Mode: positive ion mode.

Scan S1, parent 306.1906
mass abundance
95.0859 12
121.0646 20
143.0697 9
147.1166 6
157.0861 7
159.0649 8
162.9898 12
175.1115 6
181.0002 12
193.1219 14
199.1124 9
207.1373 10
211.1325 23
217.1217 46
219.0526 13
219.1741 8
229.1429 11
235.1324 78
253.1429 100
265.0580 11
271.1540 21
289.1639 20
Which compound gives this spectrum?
The ion is C14H28NO6+. RT = 7.6 min.
Assigned peaks: 289.1639 = C14H25O6+ (loss of NH3) | 271.1540 = C14H23O5+ (loss of H2O + NH3) | 253.1429 = C14H21O4+ (loss of 2 H2O + NH3) | 235.1324 = C14H19O3+ (loss of H9NO3) | 229.1429 = C12H21O4+ (loss of C2H7NO2) | 217.1217 = C14H17O2+ (loss of H11NO4) | 211.1325 = C12H19O3+ (loss of C2H9NO3) | 207.1373 = C13H19O2+ (loss of CH9NO4) | 193.1219 = C12H17O2+ (loss of C2H11NO4) | 175.1115 = C12H15O+ (loss of C2H13NO5) | 159.0649 = C7H11O4+ (loss of C7H17NO2) | 157.0861 = C8H13O3+ (loss of C6H15NO3) | 147.1166 = C11H15+ (loss of C3H13NO6) | 143.0697 = C7H11O3+ (loss of C7H17NO3) | 121.0646 = C8H9O+ (loss of C6H19NO5) | 95.0859 = C7H11+

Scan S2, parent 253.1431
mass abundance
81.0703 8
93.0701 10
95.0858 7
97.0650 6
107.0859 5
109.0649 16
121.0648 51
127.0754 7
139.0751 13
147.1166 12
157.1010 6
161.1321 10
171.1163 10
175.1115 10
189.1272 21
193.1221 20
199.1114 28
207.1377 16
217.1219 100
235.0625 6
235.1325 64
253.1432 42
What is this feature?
The ion is C14H21O4+. May be an in-source fragment of S1. RT = 7.6 min.
Assigned peaks: 253.1432 = C14H21O4+ precursor | 235.1325 = C14H19O3+ (loss of H2O) | 217.1219 = C14H17O2+ (loss of 2 H2O) | 207.1377 = C13H19O2+ (loss of CH2O2) | 199.1114 = C14H15O+ (loss of 3 H2O) | 193.1221 = C12H17O2+ (loss of C2H4O2) | 189.1272 = C13H17O+ (loss of CH2O2 + H2O) | 175.1115 = C12H15O+ (loss of C2H6O3) | 171.1163 = C13H15+ (loss of CH6O4) | 161.1321 = C12H17+ (loss of C2H4O4) | 157.1010 = C12H13+ (loss of C2H8O4) | 147.1166 = C11H15+ (loss of C3H6O4) | 139.0751 = C8H11O2+ (loss of C6H10O2) | 127.0754 = C7H11O2+ (loss of C7H10O2) | 121.0648 = C8H9O+ (loss of C6H12O3) | 109.0649 = C7H9O+ (loss of C7H12O3) | 107.0859 = C8H11+ (loss of C6H10O4) | 97.0650 = C6H9O+ (loss of C8H12O3) | 95.0858 = C7H11+ (loss of C7H10O4) | 93.0701 = C7H9+ (loss of C7H12O4) | 81.0703 = C6H9+ (loss of C8H12O4)

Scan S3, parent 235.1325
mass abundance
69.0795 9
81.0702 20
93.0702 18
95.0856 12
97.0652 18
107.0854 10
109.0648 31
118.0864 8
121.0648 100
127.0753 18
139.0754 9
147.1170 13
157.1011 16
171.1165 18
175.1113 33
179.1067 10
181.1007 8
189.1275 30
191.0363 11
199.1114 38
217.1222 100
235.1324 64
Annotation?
The ion is C14H19O3+. Possibly an in-source product of S1. RT = 7.7 min.
Assigned peaks: 235.1324 = C14H19O3+ precursor | 217.1222 = C14H17O2+ (loss of H2O) | 199.1114 = C14H15O+ (loss of 2 H2O) | 189.1275 = C13H17O+ (loss of CH2O2) | 181.1007 = C14H13+ (loss of 3 H2O) | 179.1067 = C11H15O2+ (loss of C3H4O) | 175.1113 = C12H15O+ (loss of C2H4O2) | 171.1165 = C13H15+ (loss of CH2O2 + H2O) | 157.1011 = C12H13+ (loss of C2H6O3) | 147.1170 = C11H15+ (loss of C3H4O3) | 139.0754 = C8H11O2+ (loss of C6H8O) | 127.0753 = C7H11O2+ (loss of C7H8O) | 121.0648 = C8H9O+ (loss of C6H10O2) | 109.0648 = C7H9O+ (loss of C7H10O2) | 107.0854 = C8H11+ (loss of C6H8O3) | 97.0652 = C6H9O+ (loss of C8H10O2) | 95.0856 = C7H11+ (loss of C7H8O3) | 93.0702 = C7H9+ (loss of C7H10O3) | 81.0702 = C6H9+ (loss of C8H10O3)

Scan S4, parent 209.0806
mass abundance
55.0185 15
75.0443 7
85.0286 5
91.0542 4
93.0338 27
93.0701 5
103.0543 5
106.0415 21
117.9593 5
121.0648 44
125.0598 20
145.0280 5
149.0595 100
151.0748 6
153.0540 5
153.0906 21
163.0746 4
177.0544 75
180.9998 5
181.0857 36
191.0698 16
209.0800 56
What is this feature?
The ion is C11H13O4+. RT = 7.7 min.
Assigned peaks: 209.0800 = C11H13O4+ precursor | 191.0698 = C11H11O3+ (loss of H2O) | 181.0857 = C10H13O3+ (loss of CO) | 177.0544 = C10H9O3+ (loss of CH4O) | 163.0746 = C10H11O2+ (loss of CH2O2) | 153.0906 = C9H13O2+ (loss of C2O2) | 153.0540 = C8H9O3+ (loss of C3H4O) | 151.0748 = C9H11O2+ (loss of C2H2O2) | 149.0595 = C9H9O2+ (loss of C2H4O2) | 145.0280 = C9H5O2+ (loss of C2H8O2) | 125.0598 = C7H9O2+ (loss of C4H4O2) | 121.0648 = C8H9O+ (loss of C3H4O3) | 106.0415 = C7H6O+• | 103.0543 = C8H7+ (loss of C3H6O4) | 93.0701 = C7H9+ (loss of C4H4O4) | 93.0338 = C6H5O+ (loss of C5H8O3) | 91.0542 = C7H7+ (loss of C4H6O4) | 85.0286 = C4H5O2+ (loss of C7H8O2) | 75.0443 = C3H7O2+ (loss of C8H6O2) | 55.0185 = C3H3O+ (loss of C8H10O3)
Chance of each structure for C11H12O4 [M+H]+: Sinapaldehyde, COc1cc(C=CC=O)cc(OC)c1O, p=0.30 | none of these, p=0.70

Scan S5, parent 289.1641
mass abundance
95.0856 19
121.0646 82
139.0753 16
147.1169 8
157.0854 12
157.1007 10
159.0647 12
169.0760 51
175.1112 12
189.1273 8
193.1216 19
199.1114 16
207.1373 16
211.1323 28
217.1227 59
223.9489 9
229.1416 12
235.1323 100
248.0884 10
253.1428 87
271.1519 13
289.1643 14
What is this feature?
The ion is C14H25O6+. RT = 7.7 min.
Assigned peaks: 289.1643 = C14H25O6+ precursor | 253.1428 = C14H21O4+ (loss of 2 H2O) | 235.1323 = C14H19O3+ (loss of 3 H2O) | 217.1227 = C14H17O2+ (loss of H8O4) | 211.1323 = C12H19O3+ (loss of C2H6O3) | 207.1373 = C13H19O2+ (loss of CH6O4) | 199.1114 = C14H15O+ (loss of H10O5) | 193.1216 = C12H17O2+ (loss of C2H8O4) | 189.1273 = C13H17O+ (loss of CH8O5) | 175.1112 = C12H15O+ (loss of C2H10O5) | 159.0647 = C7H11O4+ (loss of C7H14O2) | 157.1007 = C12H13+ (loss of C2H12O6) | 157.0854 = C8H13O3+ (loss of C6H12O3) | 147.1169 = C11H15+ (loss of C3H10O6) | 139.0753 = C8H11O2+ (loss of C6H14O4) | 121.0646 = C8H9O+ (loss of C6H16O5) | 95.0856 = C7H11+ (loss of C7H14O6)

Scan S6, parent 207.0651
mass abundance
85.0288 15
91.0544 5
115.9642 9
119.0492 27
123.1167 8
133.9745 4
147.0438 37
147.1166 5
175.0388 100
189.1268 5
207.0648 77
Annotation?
The ion is C11H11O4+. RT = 7.9 min.
Assigned peaks: 207.0648 = C11H11O4+ precursor | 175.0388 = C10H7O3+ (loss of CH4O) | 147.0438 = C9H7O2+ (loss of C2H4O2) | 119.0492 = C8H7O+ (loss of C3H4O3) | 91.0544 = C7H7+ (loss of C4H4O4) | 85.0288 = C4H5O2+ (loss of C7H6O2)

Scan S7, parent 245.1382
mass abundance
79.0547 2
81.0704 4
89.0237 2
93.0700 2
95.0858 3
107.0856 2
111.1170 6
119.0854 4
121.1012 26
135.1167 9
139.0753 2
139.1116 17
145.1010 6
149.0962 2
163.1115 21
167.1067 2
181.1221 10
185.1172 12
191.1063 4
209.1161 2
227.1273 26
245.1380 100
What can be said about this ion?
Likely formula C12H20O5 ([M+H]+, ion C12H21O5+). RT = 7.9 min.
Assigned peaks: 245.1380 = C12H21O5+ precursor | 227.1273 = C12H19O4+ (loss of H2O) | 209.1161 = C12H17O3+ (loss of 2 H2O) | 191.1063 = C12H15O2+ (loss of 3 H2O) | 185.1172 = C10H17O3+ (loss of C2H4O2) | 181.1221 = C11H17O2+ (loss of CH2O2 + H2O) | 167.1067 = C10H15O2+ (loss of C2H6O3) | 163.1115 = C11H15O+ (loss of CH6O4) | 149.0962 = C10H13O+ (loss of C2H8O4) | 145.1010 = C11H13+ (loss of CH8O5) | 139.1116 = C9H15O+ (loss of C3H6O4) | 139.0753 = C8H11O2+ (loss of C4H10O3) | 135.1167 = C10H15+ (loss of C2H6O5) | 121.1012 = C9H13+ (loss of C3H8O5) | 119.0854 = C9H11+ (loss of C3H10O5) | 111.1170 = C8H15+ (loss of C4H6O5) | 107.0856 = C8H11+ (loss of C4H10O5) | 95.0858 = C7H11+ (loss of C5H10O5) | 93.0700 = C7H9+ (loss of C5H12O5) | 89.0237 = C3H5O3+ (loss of C9H16O2) | 81.0704 = C6H9+ (loss of C6H12O5) | 79.0547 = C6H7+ (loss of C6H14O5)
Chance of each structure for C12H20O5 [M+H]+: Pandangolide 1a, CC1CCCCCC(O)C(=O)C(O)CC(=O)O1, p=0.09 | 6-[5-(carboxymethyl)oxolan-2-yl]hexanoic acid, O=C(O)CCCCCC1CCC(CC(=O)O)O1, p=0.05 | O=C(O)CCCCCCCC1OC(=O)CC1O, p=0.03 | none of these, p=0.83

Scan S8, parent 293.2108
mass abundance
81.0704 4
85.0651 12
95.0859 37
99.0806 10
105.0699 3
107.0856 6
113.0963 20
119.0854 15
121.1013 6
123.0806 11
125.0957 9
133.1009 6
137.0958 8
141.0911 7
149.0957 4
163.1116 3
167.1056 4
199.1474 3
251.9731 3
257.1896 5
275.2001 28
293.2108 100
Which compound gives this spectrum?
The ion is C18H29O3+. RT = 8.0 min.
Assigned peaks: 293.2108 = C18H29O3+ precursor | 275.2001 = C18H27O2+ (loss of H2O) | 257.1896 = C18H25O+ (loss of 2 H2O) | 199.1474 = C15H19+ (loss of C3H10O3) | 167.1056 = C10H15O2+ (loss of C8H14O) | 163.1116 = C11H15O+ (loss of C7H14O2) | 149.0957 = C10H13O+ (loss of C8H16O2) | 141.0911 = C8H13O2+ (loss of C10H16O) | 137.0958 = C9H13O+ (loss of C9H16O2) | 133.1009 = C10H13+ (loss of C8H16O3) | 125.0957 = C8H13O+ (loss of C10H16O2) | 123.0806 = C8H11O+ (loss of C10H18O2) | 121.1013 = C9H13+ (loss of C9H16O3) | 119.0854 = C9H11+ (loss of C9H18O3) | 113.0963 = C7H13O+ (loss of C11H16O2) | 107.0856 = C8H11+ (loss of C10H18O3) | 105.0699 = C8H9+ (loss of C10H20O3) | 99.0806 = C6H11O+ (loss of C12H18O2) | 95.0859 = C7H11+ (loss of C11H18O3) | 85.0651 = C5H9O+ | 81.0704 = C6H9+

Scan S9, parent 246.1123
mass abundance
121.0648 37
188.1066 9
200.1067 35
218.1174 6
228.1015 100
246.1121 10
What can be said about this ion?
The ion is C14H16NO3+. RT = 8.0 min.
Assigned peaks: 246.1121 = C14H16NO3+ precursor | 228.1015 = C14H14NO2+ (loss of H2O) | 218.1174 = C13H16NO2+ (loss of CO) | 200.1067 = C13H14NO+ (loss of CH2O2) | 188.1066 = C12H14NO+ (loss of C2H2O2) | 121.0648 = C8H9O+ (loss of C6H7NO2)

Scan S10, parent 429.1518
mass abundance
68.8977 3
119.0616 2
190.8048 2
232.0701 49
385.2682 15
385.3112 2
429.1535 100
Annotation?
Unassigned. RT = 8.0 min

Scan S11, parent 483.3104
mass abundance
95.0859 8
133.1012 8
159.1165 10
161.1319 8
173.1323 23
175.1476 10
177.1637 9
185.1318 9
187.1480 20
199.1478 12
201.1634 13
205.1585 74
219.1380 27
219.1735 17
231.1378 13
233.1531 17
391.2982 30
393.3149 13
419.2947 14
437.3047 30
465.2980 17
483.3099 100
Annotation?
The ion is C30H43O5+. RT = 8.0 min.
Assigned peaks: 483.3099 = C30H43O5+ precursor | 437.3047 = C29H41O3+ (loss of CH2O2) | 419.2947 = C29H39O2+ (loss of CH2O2 + H2O) | 393.3149 = C28H41O+ (loss of C2H2O4) | 391.2982 = C28H39O+ (loss of C2H4O4) | 233.1531 = C15H21O2+ | 231.1378 = C15H19O2+ | 219.1735 = C15H23O+ | 219.1380 = C14H19O2+ | 205.1585 = C14H21O+ | 201.1634 = C15H21+ | 199.1478 = C15H19+ | 187.1480 = C14H19+ | 185.1318 = C14H17+ | 177.1637 = C13H21+ | 175.1476 = C13H19+ | 173.1323 = C13H17+ | 161.1319 = C12H17+ | 159.1165 = C12H15+ | 133.1012 = C10H13+ | 95.0859 = C7H11+

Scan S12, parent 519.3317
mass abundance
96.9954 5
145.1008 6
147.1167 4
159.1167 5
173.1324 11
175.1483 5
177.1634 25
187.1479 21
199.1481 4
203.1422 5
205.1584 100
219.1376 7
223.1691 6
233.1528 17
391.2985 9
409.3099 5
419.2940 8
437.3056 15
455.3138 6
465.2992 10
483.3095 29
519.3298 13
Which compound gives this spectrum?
Likely formula C30H46O7 ([M+H]+, ion C30H47O7+). RT = 8.0 min.
Assigned peaks: 519.3298 = C30H47O7+ precursor | 483.3095 = C30H43O5+ (loss of 2 H2O) | 465.2992 = C30H41O4+ (loss of 3 H2O) | 455.3138 = C29H43O4+ (loss of CH2O2 + H2O) | 437.3056 = C29H41O3+ (loss of CH6O4) | 419.2940 = C29H39O2+ (loss of CH8O5) | 409.3099 = C28H41O2+ (loss of C2H6O5) | 391.2985 = C28H39O+ (loss of C2H8O6) | 233.1528 = C15H21O2+ | 223.1691 = C14H23O2+ | 219.1376 = C14H19O2+ | 205.1584 = C14H21O+ | 203.1422 = C14H19O+ | 199.1481 = C15H19+ | 187.1479 = C14H19+ | 177.1634 = C13H21+ | 175.1483 = C13H19+ | 173.1324 = C13H17+ | 159.1167 = C12H15+ | 147.1167 = C11H15+ | 145.1008 = C11H13+

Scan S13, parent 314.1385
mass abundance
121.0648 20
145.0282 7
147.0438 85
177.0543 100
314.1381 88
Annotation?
The ion is C18H20NO4+. RT = 8.2 min.
Assigned peaks: 314.1381 = C18H20NO4+ precursor | 177.0543 = C10H9O3+ (loss of C8H11NO) | 147.0438 = C9H7O2+ (loss of C9H13NO2) | 145.0282 = C9H5O2+ (loss of C9H15NO2) | 121.0648 = C8H9O+ (loss of C10H11NO3)

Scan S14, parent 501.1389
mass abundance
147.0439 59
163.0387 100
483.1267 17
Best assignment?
The ion is C25H25O11+. RT = 8.2 min.
Assigned peaks: 163.0387 = C9H7O3+ | 147.0439 = C9H7O2+
Chance of each structure for C25H24O11 [M+H]+: O=C(C=Cc1ccc(O)c(O)c1)OC1CC(O)(C(=O)O)CC(O)C1OC(=O)C=Cc1ccc(O)cc1, p=0.17 | none of these, p=0.83

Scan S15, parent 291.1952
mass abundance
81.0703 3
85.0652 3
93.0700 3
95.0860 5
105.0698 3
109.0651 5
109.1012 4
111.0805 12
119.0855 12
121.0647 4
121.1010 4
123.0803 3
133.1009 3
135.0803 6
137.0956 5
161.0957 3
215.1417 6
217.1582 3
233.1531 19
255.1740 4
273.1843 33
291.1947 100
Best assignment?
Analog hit: Dihydroartemisinin | CC1CCC2C(C)C(O)OC3OC4(C)CCC1C32OO4 | [M+H-2H2O]+ | delta +42.0470 | +C3H6. Ion formula C18H27O3+. Treat the relationship as a lead only. RT = 8.2 min.
Assigned peaks: 291.1947 = C18H27O3+ precursor | 273.1843 = C18H25O2+ (loss of H2O) | 255.1740 = C18H23O+ (loss of 2 H2O) | 233.1531 = C15H21O2+ (loss of C3H6O) | 217.1582 = C15H21O+ (loss of C3H6O2) | 161.0957 = C11H13O+ (loss of C7H14O2) | 137.0956 = C9H13O+ (loss of C9H14O2) | 135.0803 = C9H11O+ (loss of C9H16O2) | 133.1009 = C10H13+ (loss of C8H14O3) | 123.0803 = C8H11O+ (loss of C10H16O2) | 121.1010 = C9H13+ (loss of C9H14O3) | 121.0647 = C8H9O+ (loss of C10H18O2) | 119.0855 = C9H11+ (loss of C9H16O3) | 109.1012 = C8H13+ (loss of C10H14O3) | 109.0651 = C7H9O+ (loss of C11H18O2) | 105.0698 = C8H9+ (loss of C10H18O3) | 95.0860 = C7H11+ (loss of C11H16O3) | 93.0700 = C7H9+ (loss of C11H18O3) | 81.0703 = C6H9+

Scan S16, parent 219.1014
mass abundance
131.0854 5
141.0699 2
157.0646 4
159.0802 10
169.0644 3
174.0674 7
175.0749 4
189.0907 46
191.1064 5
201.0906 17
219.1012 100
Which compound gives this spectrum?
The ion is C13H15O3+. RT = 8.2 min.
Assigned peaks: 219.1012 = C13H15O3+ precursor | 201.0906 = C13H13O2+ (loss of H2O) | 191.1064 = C12H15O2+ (loss of CO) | 189.0907 = C12H13O2+ (loss of CH2O) | 175.0749 = C11H11O2+ (loss of C2H4O) | 174.0674 = C11H10O2+• | 169.0644 = C12H9O+ (loss of CH6O2) | 159.0802 = C11H11O+ (loss of C2H4O2) | 157.0646 = C11H9O+ (loss of C2H6O2) | 141.0699 = C11H9+ (loss of C2H6O3) | 131.0854 = C10H11+ (loss of C3H4O3)

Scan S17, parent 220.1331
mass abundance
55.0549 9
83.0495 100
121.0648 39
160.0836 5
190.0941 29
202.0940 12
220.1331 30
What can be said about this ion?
The ion is C13H18NO2+. RT = 8.2 min.
Assigned peaks: 220.1331 = C13H18NO2+ precursor | 121.0648 = C8H9O+ (loss of C5H9NO) | 83.0495 = C5H7O+ (loss of C8H11NO) | 55.0549 = C4H7+ (loss of C9H11NO2)

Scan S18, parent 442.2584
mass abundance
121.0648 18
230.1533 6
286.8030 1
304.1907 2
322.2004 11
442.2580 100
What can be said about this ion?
Ion formula probably C26H36NO5+. RT = 8.3 min.
Assigned peaks: 442.2580 = C26H36NO5+ precursor | 322.2004 = C18H28NO4+ (loss of C8H8O) | 304.1907 = C18H26NO3+ (loss of C8H10O2) | 230.1533 = C15H20NO+ | 121.0648 = C8H9O+
Chance of each structure for C26H35NO5 [M+H]+: COc1ccc(CN(C(=O)CCC2(C(C)C)CCOC(C)(C)C2)C(=O)c2ccco2)cc1, p=0.22 | none of these, p=0.78

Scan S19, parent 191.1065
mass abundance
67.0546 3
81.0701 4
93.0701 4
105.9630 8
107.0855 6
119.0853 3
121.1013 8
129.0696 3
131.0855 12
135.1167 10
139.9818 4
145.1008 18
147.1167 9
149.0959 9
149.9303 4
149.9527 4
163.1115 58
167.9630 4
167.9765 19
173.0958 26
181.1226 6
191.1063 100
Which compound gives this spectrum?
The ion is C12H15O2+. RT = 8.4 min.
Assigned peaks: 191.1063 = C12H15O2+ precursor | 173.0958 = C12H13O+ (loss of H2O) | 163.1115 = C11H15O+ (loss of CO) | 149.0959 = C10H13O+ (loss of C2H2O) | 147.1167 = C11H15+ (loss of CO2) | 145.1008 = C11H13+ (loss of CH2O2) | 135.1167 = C10H15+ (loss of C2O2) | 131.0855 = C10H11+ (loss of C2H4O2) | 129.0696 = C10H9+ (loss of C2H6O2) | 121.1013 = C9H13+ (loss of C3H2O2) | 119.0853 = C9H11+ (loss of C3H4O2) | 107.0855 = C8H11+ (loss of C4H4O2) | 93.0701 = C7H9+ (loss of C5H6O2) | 81.0701 = C6H9+ (loss of C6H6O2) | 67.0546 = C5H7+ (loss of C7H8O2)

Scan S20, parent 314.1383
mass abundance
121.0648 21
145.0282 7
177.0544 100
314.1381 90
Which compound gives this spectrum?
The ion is C18H20NO4+. Class: Phenols. RT = 8.5 min.
Assigned peaks: 314.1381 = C18H20NO4+ precursor | 177.0544 = C10H9O3+ (loss of C8H11NO) | 145.0282 = C9H5O2+ (loss of C9H15NO2) | 121.0648 = C8H9O+ (loss of C10H11NO3)

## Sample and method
Source: Solanum
MS platform: Q Exactive Plus
Preparation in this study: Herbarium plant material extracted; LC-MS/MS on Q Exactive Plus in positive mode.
Method: positive mode, Q Exactive Plus
Material: herbarium plant specimen
Title: RFA Herbarium Solanum samples 2018
Keywords: Solanum, Herbarium
